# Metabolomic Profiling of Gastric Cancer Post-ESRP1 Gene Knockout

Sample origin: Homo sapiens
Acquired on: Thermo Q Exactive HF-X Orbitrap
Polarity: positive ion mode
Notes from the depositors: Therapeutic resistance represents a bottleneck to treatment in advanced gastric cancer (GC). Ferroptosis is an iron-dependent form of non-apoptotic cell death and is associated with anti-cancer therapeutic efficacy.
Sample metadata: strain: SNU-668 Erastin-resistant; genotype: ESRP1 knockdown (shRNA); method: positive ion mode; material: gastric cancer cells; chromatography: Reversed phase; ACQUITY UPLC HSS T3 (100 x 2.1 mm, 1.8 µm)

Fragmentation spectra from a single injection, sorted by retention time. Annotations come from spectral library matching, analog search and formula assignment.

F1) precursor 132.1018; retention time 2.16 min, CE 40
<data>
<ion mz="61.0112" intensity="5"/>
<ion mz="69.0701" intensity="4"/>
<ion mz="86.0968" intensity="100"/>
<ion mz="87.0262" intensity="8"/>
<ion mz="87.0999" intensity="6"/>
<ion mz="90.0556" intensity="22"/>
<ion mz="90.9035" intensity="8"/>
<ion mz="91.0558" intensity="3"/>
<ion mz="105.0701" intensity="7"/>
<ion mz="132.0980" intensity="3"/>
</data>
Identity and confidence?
Ion formula C6H14NO2+; adduct and structure open. May be an in-source fragment. (p = 1.00)

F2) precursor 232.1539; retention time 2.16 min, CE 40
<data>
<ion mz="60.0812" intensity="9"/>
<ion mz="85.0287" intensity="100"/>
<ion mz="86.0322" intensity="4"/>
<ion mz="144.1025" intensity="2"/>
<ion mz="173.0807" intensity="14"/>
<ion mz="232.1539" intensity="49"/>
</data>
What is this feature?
[M+H]+ of CAR 4:0, C11H21NO4; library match, given at the level the spectrum supports.

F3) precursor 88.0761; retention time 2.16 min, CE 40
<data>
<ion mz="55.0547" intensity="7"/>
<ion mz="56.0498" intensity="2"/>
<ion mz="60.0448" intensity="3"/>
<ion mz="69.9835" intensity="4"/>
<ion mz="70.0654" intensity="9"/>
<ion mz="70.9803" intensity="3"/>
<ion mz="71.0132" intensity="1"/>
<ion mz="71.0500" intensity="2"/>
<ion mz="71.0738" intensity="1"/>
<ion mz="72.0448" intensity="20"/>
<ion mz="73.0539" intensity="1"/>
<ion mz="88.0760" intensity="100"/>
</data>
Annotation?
Ion formula C4H10NO+; adduct and structure open. (p = 0.92).
Structure candidates for C4H9NO [M+H]+, most likely first: Isobutyramide, CC(C)C(N)=O (0.34); Dimethylacetamide, CC(=O)N(C)C (0.17); Butyramide, CCCC(N)=O (0.13); 2-amino-2-methylcyclopropan-1-ol, CC1(N)CC1O (0.04); butanal oxime, CCCC=NO (0.04); not listed (0.28)

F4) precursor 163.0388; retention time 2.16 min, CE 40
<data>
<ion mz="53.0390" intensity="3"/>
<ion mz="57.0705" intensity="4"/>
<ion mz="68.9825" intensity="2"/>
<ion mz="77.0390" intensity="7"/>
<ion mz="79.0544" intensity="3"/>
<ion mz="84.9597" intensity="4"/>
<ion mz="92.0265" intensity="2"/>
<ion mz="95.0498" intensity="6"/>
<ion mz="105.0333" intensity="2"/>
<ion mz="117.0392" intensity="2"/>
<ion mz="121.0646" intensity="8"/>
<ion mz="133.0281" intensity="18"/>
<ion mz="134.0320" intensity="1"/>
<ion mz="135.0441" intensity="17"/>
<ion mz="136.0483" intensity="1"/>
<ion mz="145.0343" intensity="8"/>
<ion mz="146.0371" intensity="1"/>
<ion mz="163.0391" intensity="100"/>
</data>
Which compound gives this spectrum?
Ion formula C9H7O3+; adduct and structure open. (p = 1.00).
Structure candidates, most likely first: 4-Methylphthalic anhydride, Cc1ccc2c(c1)C(=O)OC2=O as [M+H]+ (0.18); 3-Methylphthalic anhydride, Cc1cccc2c1C(=O)OC2=O as [M+H]+ (0.04); 3-hydroxy-4-methoxy-3H-2-benzofuran-1-one, COc1cccc2c1C(O)OC2=O as [M+H-H2O]+ (0.04); not listed (0.74)

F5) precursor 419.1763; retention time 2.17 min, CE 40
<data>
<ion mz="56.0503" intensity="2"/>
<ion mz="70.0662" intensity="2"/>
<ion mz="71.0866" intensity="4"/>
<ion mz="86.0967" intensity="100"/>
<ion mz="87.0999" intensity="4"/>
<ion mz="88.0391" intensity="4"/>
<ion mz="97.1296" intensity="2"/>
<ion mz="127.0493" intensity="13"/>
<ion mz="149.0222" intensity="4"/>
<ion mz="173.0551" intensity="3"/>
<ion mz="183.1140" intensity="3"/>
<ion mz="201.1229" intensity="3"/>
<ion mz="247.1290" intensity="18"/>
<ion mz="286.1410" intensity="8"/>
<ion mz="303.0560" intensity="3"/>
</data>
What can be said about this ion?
Ion C16H27N4O9+, likely [M+H]+ of C16H26N4O9; structure open. (p = 0.99).
Structure candidates for C16H26N4O9 [M+H]+, most likely first: CC(C)CC(NC(=O)C(CC(=O)O)NC(=O)CN)C(=O)NC(CC(=O)O)C(=O)O (in silico) (0.07); CC(C)CC(NC(=O)CNC(=O)C(N)CC(=O)O)C(=O)NC(CC(=O)O)C(=O)O (in silico) (0.04); CCC(C)C(NC(=O)C(CC(=O)O)NC(=O)CN)C(=O)NC(CC(=O)O)C(=O)O (in silico) (0.03); not listed (0.86)

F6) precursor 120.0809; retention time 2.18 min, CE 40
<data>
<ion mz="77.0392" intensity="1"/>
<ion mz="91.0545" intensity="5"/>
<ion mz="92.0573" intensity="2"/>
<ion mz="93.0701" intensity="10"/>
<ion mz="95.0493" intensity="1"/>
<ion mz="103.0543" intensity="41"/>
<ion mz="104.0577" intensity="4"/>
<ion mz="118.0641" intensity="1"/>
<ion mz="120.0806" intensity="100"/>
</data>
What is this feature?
Ion formula C8H10N+; adduct and structure open. May be an in-source fragment. (p = 1.00)

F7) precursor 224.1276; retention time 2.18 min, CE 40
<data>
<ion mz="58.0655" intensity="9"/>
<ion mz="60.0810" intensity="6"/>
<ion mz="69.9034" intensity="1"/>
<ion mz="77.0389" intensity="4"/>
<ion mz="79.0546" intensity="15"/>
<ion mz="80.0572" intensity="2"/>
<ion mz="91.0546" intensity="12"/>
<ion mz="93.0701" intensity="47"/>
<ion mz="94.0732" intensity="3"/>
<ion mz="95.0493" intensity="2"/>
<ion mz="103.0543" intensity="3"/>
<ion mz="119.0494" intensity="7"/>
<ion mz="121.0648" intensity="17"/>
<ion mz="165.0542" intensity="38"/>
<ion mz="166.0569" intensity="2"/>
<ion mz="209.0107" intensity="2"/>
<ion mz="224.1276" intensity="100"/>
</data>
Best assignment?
Ion formula C12H18NO3+; adduct and structure open. (p = 1.00).
Structure candidates for C12H18NO3 [M]+, most likely first: tyrosine betaine, C[N+](C)(C)C(Cc1ccc(O)cc1)C(=O)O (0.10); C[N+](C)(C)CC(OC(=O)O)c1ccccc1 (in silico) (0.05); not listed (0.85)

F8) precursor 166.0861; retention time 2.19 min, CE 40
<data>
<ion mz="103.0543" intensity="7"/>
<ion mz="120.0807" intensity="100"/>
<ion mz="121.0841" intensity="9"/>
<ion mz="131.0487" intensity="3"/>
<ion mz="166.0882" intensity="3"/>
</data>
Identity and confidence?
[M+H]+ of Phenylalanine (C9H11NO2); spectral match. NC(Cc1ccccc1)C(=O)O

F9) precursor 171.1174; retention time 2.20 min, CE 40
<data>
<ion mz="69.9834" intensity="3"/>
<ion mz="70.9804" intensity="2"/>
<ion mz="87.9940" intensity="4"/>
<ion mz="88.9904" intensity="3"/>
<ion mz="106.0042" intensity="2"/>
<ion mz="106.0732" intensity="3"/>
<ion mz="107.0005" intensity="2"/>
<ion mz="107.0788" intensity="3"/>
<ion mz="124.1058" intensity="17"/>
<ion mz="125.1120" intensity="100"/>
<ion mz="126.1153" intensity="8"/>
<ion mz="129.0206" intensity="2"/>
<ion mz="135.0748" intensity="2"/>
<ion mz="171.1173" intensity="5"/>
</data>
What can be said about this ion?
No annotation.

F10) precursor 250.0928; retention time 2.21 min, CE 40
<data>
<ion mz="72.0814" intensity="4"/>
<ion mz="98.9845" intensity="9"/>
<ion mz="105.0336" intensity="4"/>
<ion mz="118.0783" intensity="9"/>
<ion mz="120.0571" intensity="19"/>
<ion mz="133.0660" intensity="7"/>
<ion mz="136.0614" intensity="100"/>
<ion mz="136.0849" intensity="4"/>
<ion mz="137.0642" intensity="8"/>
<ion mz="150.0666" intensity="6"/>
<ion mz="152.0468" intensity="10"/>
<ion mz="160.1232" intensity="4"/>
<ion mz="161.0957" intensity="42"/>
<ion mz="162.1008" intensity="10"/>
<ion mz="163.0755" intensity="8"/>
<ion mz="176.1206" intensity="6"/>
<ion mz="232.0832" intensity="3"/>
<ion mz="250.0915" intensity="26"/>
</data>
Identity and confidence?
Not annotated.

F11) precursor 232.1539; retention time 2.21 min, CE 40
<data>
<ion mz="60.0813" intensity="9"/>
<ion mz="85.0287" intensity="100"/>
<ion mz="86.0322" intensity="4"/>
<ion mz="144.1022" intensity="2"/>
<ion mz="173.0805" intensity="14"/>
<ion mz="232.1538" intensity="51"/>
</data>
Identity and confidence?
C11H21NO4, seen as [M+H]+: CAR 4:0.

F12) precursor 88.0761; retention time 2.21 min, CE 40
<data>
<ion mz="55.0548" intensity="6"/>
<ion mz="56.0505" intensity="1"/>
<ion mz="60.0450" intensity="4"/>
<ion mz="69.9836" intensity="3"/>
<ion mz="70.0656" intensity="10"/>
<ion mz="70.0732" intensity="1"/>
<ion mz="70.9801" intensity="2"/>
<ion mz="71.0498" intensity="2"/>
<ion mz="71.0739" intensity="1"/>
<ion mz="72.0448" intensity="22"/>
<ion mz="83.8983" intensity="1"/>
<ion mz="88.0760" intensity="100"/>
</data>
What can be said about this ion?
Ion formula C4H10NO+; adduct and structure open. (p = 0.92).
Structure candidates for C4H9NO [M+H]+, most likely first: Isobutyramide, CC(C)C(N)=O (0.34); Dimethylacetamide, CC(=O)N(C)C (0.17); Butyramide, CCCC(N)=O (0.13); 2-amino-2-methylcyclopropan-1-ol, CC1(N)CC1O (0.04); butanal oxime, CCCC=NO (0.04); not listed (0.28)

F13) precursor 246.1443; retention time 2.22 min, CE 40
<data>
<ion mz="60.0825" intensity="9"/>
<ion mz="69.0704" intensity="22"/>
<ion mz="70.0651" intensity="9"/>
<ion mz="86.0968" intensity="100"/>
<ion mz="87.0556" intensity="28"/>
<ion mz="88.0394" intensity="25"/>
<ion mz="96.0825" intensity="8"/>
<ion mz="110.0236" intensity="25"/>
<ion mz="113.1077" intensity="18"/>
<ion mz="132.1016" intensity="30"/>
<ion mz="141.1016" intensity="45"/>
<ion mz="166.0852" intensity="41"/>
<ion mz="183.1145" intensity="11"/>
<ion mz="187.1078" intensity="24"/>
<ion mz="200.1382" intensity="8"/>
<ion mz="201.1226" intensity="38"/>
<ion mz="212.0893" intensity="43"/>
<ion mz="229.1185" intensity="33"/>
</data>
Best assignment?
Ion C10H20N3O4+, likely [M+H]+ of C10H19N3O4; structure open. Class: Carboxylic acids and derivatives. (p = 0.95).
Structure candidates for C10H19N3O4 [M+H]+, most likely first: Asparaginyl-Isoleucine, CCC(C)C(NC(=O)C(N)CC(N)=O)C(=O)O (0.18); Asn-Leu, CC(C)CC(NC(=O)C(N)CC(N)=O)C(=O)O (0.04); not listed (0.78)

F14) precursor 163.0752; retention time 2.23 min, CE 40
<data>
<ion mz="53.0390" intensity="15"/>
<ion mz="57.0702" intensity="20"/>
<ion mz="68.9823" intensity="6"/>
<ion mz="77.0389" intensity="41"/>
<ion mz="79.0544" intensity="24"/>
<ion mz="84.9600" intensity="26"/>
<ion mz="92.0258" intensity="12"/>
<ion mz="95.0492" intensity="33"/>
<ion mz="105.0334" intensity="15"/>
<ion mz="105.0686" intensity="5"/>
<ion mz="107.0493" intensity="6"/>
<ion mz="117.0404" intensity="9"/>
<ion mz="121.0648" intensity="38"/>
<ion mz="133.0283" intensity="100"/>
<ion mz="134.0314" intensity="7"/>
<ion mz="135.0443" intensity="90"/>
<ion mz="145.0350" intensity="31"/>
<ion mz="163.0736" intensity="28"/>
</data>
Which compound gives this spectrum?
Ion formula C10H11O2+; adduct and structure open. May be an in-source fragment. (p = 0.99)

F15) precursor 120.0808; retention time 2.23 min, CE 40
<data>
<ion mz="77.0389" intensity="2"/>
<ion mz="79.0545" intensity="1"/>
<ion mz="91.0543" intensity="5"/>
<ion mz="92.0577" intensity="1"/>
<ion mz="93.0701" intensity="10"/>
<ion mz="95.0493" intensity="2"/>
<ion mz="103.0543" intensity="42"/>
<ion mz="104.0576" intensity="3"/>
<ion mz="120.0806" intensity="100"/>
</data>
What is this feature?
Ion formula C8H10N+; adduct and structure open. May be an in-source fragment. (p = 1.00)

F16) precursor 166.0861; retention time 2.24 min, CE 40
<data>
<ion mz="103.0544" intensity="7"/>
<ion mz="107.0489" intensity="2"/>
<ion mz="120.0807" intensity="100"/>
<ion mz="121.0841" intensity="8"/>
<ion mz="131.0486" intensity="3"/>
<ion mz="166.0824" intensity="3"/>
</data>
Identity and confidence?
[M+H]+ of Phenylalanine (C9H11NO2); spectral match. NC(Cc1ccccc1)C(=O)O Co-elutes with F13, which gives this ion as a fragment: possibly formed in the source.

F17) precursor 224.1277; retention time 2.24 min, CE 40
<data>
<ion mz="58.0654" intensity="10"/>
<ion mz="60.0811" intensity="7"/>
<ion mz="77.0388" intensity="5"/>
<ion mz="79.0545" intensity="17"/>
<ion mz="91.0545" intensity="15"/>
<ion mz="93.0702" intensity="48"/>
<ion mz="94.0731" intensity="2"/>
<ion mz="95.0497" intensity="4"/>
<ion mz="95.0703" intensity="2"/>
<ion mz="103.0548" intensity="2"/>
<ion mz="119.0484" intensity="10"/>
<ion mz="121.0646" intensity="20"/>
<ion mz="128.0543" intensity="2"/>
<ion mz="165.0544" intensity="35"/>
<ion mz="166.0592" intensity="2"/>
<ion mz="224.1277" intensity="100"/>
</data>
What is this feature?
Ion formula C12H18NO3+; adduct and structure open. (p = 1.00).
Structure candidates for C12H18NO3 [M]+, most likely first: tyrosine betaine, C[N+](C)(C)C(Cc1ccc(O)cc1)C(=O)O (0.10); C[N+](C)(C)CC(OC(=O)O)c1ccccc1 (in silico) (0.05); not listed (0.85)

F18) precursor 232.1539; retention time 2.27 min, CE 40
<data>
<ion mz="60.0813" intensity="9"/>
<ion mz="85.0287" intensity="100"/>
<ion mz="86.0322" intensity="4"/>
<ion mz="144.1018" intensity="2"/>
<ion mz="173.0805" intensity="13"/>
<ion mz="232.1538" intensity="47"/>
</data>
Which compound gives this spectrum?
Lipid CAR 4:0 (C11H21NO4, [M+H]+), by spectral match.

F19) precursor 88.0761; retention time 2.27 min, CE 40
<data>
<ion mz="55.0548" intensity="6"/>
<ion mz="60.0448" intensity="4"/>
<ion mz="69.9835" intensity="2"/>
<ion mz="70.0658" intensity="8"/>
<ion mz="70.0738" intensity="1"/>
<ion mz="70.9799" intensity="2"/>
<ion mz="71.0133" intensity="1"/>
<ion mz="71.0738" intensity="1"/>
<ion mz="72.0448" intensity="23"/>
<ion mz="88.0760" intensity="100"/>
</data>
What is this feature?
Ion formula C4H10NO+; adduct and structure open. (p = 0.92).
Structure candidates for C4H9NO [M+H]+, most likely first: Isobutyramide, CC(C)C(N)=O (0.34); Dimethylacetamide, CC(=O)N(C)C (0.17); Butyramide, CCCC(N)=O (0.13); 2-amino-2-methylcyclopropan-1-ol, CC1(N)CC1O (0.04); butanal oxime, CCCC=NO (0.04); not listed (0.28)

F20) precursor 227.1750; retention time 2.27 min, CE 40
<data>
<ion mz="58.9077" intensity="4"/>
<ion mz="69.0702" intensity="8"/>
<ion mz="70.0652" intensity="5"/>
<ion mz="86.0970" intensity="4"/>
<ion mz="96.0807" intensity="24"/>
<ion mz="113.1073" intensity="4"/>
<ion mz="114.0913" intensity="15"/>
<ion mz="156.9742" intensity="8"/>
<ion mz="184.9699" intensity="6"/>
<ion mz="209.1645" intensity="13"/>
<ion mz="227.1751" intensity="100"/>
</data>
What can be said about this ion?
Ion formula C12H23N2O2+; adduct and structure open. (p = 0.99)

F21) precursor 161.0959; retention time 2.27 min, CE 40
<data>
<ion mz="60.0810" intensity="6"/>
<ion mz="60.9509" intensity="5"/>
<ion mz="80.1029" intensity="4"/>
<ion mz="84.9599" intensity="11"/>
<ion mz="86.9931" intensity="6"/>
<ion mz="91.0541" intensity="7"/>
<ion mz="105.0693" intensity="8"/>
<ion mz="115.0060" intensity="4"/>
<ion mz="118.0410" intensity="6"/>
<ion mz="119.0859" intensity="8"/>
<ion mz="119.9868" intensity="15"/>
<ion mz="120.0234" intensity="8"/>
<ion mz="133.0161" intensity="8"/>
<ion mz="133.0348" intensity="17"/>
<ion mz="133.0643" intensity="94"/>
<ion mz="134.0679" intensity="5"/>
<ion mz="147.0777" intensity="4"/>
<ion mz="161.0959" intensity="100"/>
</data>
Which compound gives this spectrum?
Ion formula C11H13O+; adduct and structure open. May be an in-source fragment. (p = 0.98)

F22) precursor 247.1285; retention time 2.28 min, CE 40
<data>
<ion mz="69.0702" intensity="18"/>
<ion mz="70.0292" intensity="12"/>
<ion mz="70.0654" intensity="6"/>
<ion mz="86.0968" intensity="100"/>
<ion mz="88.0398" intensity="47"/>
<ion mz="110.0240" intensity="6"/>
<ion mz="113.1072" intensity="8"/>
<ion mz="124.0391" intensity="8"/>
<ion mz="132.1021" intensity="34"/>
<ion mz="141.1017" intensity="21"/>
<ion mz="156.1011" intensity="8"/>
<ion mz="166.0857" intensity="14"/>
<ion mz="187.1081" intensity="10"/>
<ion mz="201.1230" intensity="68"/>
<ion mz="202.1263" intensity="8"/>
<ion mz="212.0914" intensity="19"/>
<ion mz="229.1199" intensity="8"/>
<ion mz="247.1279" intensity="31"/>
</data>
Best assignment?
Tentative: aspartylleucine (C10H18N2O5, [M+H]+), CC(C)CC(NC(=O)C(N)CC(=O)O)C(=O)O, or a close isomer.

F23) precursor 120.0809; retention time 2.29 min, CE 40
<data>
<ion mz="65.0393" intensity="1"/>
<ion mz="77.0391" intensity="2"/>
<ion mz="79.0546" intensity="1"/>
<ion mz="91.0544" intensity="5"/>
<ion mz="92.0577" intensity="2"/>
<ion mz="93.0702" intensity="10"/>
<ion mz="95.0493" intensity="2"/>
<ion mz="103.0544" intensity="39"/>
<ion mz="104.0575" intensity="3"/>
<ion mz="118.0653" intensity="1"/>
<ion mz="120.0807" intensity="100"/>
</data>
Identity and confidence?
Ion formula C8H10N+; adduct and structure open. May be an in-source fragment. (p = 1.00)

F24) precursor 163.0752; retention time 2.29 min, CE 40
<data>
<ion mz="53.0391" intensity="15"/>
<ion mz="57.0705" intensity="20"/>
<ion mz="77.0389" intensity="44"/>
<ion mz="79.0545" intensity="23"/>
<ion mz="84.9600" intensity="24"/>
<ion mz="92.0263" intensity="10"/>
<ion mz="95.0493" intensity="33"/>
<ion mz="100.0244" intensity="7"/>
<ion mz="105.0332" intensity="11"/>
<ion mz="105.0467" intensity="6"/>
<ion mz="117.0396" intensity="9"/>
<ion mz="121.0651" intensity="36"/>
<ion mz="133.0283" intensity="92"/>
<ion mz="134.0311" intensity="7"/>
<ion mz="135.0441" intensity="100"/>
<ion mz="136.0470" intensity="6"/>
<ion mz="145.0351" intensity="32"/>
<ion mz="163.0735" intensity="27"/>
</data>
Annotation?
Ion formula C10H11O2+; adduct and structure open. May be an in-source fragment. (p = 0.99)

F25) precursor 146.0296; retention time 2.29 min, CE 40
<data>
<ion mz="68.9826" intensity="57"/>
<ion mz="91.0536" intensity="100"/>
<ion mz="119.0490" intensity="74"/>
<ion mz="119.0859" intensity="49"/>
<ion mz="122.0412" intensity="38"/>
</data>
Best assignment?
Unassigned.

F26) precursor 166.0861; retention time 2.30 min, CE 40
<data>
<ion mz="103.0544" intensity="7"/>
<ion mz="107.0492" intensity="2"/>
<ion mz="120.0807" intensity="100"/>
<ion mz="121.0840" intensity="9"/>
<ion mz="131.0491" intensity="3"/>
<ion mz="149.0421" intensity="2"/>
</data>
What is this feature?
Neutral formula C9H11NO2 ([M+H]+); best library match Phenylalanine, SMILES OC(=O)C(N)Cc1ccccc1.

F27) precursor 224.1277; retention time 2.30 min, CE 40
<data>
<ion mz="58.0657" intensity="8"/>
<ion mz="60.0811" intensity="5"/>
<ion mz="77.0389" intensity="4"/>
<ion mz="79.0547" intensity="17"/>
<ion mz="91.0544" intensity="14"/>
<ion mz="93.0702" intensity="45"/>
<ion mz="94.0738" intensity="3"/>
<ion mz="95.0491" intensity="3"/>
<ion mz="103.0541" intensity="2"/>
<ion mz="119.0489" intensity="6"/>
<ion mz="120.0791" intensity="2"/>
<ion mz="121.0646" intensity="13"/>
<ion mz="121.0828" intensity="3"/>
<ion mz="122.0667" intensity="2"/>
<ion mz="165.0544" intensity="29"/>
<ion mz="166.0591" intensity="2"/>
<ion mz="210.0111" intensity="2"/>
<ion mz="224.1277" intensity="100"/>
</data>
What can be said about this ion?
Ion formula C12H18NO3+; adduct and structure open. (p = 1.00).
Structure candidates for C12H18NO3 [M]+, most likely first: tyrosine betaine, C[N+](C)(C)C(Cc1ccc(O)cc1)C(=O)O (0.10); C[N+](C)(C)CC(OC(=O)O)c1ccccc1 (in silico) (0.05); not listed (0.85)

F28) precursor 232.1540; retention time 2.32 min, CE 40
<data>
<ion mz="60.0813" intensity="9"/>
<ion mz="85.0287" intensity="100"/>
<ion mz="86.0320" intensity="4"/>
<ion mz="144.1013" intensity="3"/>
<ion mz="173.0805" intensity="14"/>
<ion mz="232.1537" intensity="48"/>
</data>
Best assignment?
[M+H]+ of CAR 4:0, C11H21NO4; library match, given at the level the spectrum supports.

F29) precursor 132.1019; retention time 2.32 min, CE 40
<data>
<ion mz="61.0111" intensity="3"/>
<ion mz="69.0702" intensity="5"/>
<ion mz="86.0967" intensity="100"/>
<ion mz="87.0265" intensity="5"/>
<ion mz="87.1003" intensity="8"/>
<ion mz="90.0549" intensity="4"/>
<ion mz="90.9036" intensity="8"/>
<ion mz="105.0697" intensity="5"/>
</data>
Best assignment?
Ion formula C6H14NO2+; adduct and structure open. Class: Carboxylic acids and derivatives. May be an in-source fragment. (p = 1.00)
